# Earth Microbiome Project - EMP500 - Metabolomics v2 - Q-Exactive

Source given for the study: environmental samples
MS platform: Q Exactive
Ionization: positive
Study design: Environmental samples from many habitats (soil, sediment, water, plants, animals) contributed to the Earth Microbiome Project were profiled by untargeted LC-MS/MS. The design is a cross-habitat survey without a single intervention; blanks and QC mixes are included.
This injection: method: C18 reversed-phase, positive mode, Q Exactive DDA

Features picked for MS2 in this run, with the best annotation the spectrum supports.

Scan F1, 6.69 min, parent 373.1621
(373.162, 999)[C19H26NaO6+ precursor]  (57.070, 560)[C4H9+]  (313.141, 552)[C17H22NaO4+ (loss of C2H4O2)]  (249.149, 342)[C15H21O3+]  (97.101, 144)[C7H13+]  (69.070, 127)[C5H9+]  (83.086, 126)[C6H11+]  (71.086, 97)[C5H11+]  (263.164, 81)[C16H23O3+]  (235.168, 79)  (111.117, 78)[C8H15+]  (95.085, 76)[C7H11+]  (81.070, 72)[C6H9+]  (317.173, 67)[C17H26NaO4+ (loss of C2O2)]  (320.302, 67)  (289.180, 63)[C18H25O3+ (loss of CHNaO3)]  (302.293, 61)  (355.337, 61)  (98.104, 58)  (331.152, 50)[C17H24NaO5+ (loss of C2H2O)]  (139.113, 49)  (295.303, 49)
Best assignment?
Ion C19H26NaO6+, likely [M+Na]+ of C19H26O6; structure open. Estimated probability 0.92.

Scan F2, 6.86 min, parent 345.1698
(57.070, 999)[C4H9+]  (231.102, 209)[C14H15O3+]  (261.112, 184)[C15H17O4+ (loss of C5H8O)]  (259.096, 170)[C15H15O4+ (loss of C5H10O)]  (345.169, 152)[C20H25O5+ precursor]  (327.160, 64)  (271.096, 54)  (299.164, 53)  (289.107, 38)  (243.102, 38)[C15H15O3+]  (309.149, 36)  (289.180, 24)  (215.108, 22)
Identity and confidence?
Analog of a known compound (C=C1C(=O)OC2C1CC(=O)C(C)C(O)(C(=O)C=CC)C2OC(=O)C(C)CC); mass difference -34.0055, -H2O2. That gives C20H24O5 ([M+H]+). The formula is firmer than the structure.

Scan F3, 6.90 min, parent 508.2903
(317.174, 999)[C19H25O4+]  (57.070, 953)[C4H9+]  (167.107, 422)[C10H15O2+]  (359.185, 324)[C21H27O5+]  (231.102, 284)[C14H15O3+]  (389.196, 244)[C22H29O6+]  (299.164, 238)[C19H23O3+]  (271.169, 220)[C18H23O2+]  (289.179, 176)[C18H25O3+]  (329.175, 163)[C20H25O4+]  (221.117, 134)[C13H17O3+]  (385.237, 133)[C24H33O4+]  (205.122, 121)[C13H17O2+]  (473.252, 118)[C27H37O7+ (loss of H2O + NH3)]  (97.028, 87)[C5H5O2+]  (319.190, 85)[C19H27O4+]  (261.184, 83)[C17H25O2+]  (217.122, 83)[C14H17O2+]  (187.112, 79)[C13H15O+]  (491.260, 75)  (175.111, 75)[C12H15O+]  (413.233, 74)[C25H33O5+ (loss of C2H9NO3)]
What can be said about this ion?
Composition C27H42NO8+; not identified further. Estimated probability 0.95.

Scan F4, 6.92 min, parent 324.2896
(81.070, 999)[C6H9+]  (307.263, 830)[C20H35O2+ (loss of NH3)]  (95.086, 817)[C7H11+]  (67.055, 471)[C5H7+]  (109.101, 458)[C8H13+]  (57.070, 446)[C4H9+]  (123.117, 363)[C9H15+]  (141.127, 338)[C9H17O+]  (71.086, 314)[C5H11+]  (133.101, 209)[C10H13+]  (121.101, 169)[C9H13+]  (83.086, 159)[C6H11+]  (324.290, 156)[C20H38NO2+ precursor]  (69.070, 155)[C5H9+]  (289.253, 153)[C20H33O+ (loss of H2O + NH3)]  (137.132, 152)[C10H17+]  (135.117, 136)[C10H15+]  (149.132, 132)[C11H17+]  (93.070, 119)[C7H9+]  (97.101, 113)[C7H13+]  (147.117, 101)[C11H15+]  (107.086, 97)[C8H11+]
What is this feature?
Composition C20H38NO2+; not identified further. Estimated probability 1.00.

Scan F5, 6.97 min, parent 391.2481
(57.070, 999)[C4H9+]  (277.180, 336)[C17H25O3+]  (127.075, 330)[C7H11O2+]  (207.102, 311)[C12H15O3+]  (193.122, 180)[C12H17O2+]  (69.070, 144)[C5H9+]  (261.148, 140)[C16H21O3+]  (391.247, 127)[C23H35O5+ precursor]  (265.180, 121)[C16H25O3+]  (179.107, 109)[C11H15O2+]  (276.172, 98)  (191.106, 94)[C12H15O2+]  (289.179, 92)[C18H25O3+]  (247.169, 77)[C16H23O2+]  (181.122, 76)[C11H17O2+]  (307.191, 69)[C18H27O4+ (loss of C5H8O)]  (205.158, 63)[C14H21O+]  (209.117, 60)[C12H17O3+]  (221.118, 44)[C13H17O3+]  (373.238, 42)[C23H33O4+ (loss of H2O)]  (149.024, 38)  (233.117, 35)
Annotation?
Ion C23H35O5+, likely [M+H]+ of C23H34O5; structure open. Estimated probability 0.76.
